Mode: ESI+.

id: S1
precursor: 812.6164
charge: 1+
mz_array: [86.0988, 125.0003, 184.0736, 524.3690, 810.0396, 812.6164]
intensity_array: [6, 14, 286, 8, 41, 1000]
ion: [null, "C2H6O4P+", "C5H15NO4P+", null, null, "precursor"]
Lipid: PC 38:3 (C46H86NO8P, [M+H]+). Retention time: 7.1 min.

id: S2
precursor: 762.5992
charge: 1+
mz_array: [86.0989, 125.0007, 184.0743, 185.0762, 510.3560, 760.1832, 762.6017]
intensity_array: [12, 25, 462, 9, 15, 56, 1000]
ion: [null, "C2H6O4P+", "C5H15NO4P+", null, null, null, "precursor"]
Fragments are those of a phosphatidylcholine. Mass fits PC 34:0, C42H84NO8P, as [M+H]+. Retention time: 7.1 min.

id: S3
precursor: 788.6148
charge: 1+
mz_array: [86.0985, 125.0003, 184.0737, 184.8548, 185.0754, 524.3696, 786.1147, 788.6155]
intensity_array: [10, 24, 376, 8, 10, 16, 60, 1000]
ion: [null, "C2H6O4P+", "C5H15NO4P+", null, null, "C26H55NO7P+", null, "precursor"]
Fragments are those of a phosphatidylcholine. Mass fits PC 36:1, C44H86NO8P, as [M+H]+. Retention time: 7.2 min.

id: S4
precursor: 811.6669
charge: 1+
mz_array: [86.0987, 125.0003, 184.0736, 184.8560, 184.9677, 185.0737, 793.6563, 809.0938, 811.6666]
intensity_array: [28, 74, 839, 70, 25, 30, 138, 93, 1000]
ion: [null, "C2H6O4P+", "C5H15NO4P+", null, null, null, "C47H90N2O5P+ (loss of H2O)", null, "precursor"]
Fragments are those of a sphingomyelin. Mass fits SM 42:3;O2, C47H91N2O6P, as [M+H]+. Retention time: 7.2 min.

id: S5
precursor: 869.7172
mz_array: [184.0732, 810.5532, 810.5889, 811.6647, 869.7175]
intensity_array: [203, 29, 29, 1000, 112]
Unknown. Retention time: 7.4 min.

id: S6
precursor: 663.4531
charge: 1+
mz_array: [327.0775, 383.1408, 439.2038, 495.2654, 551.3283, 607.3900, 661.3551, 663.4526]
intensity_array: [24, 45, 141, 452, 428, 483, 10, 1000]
ion: [null, "C22H24O4P+", "C26H32O4P+", "C30H40O4P+", "C34H48O4P+", "C38H56O4P+ (loss of C4H8)", null, "precursor"]
[M+H]+ of Tris(2,4-di-tert-butylphenyl)phosphate (C42H63O4P); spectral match. CC(C)(C)c1ccc(OP(=O)(Oc2ccc(C(C)(C)C)cc2C(C)(C)C)Oc2ccc(C(C)(C)C)cc2C(C)(C)C)c(C(C)(C)C)c1. Belongs to Organic phosphoric acids and derivatives. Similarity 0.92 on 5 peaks. Retention time: 7.6 min.

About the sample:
Source: Homo sapiens
Sample metadata: material: plasma; method: QTOF positive mode
Title: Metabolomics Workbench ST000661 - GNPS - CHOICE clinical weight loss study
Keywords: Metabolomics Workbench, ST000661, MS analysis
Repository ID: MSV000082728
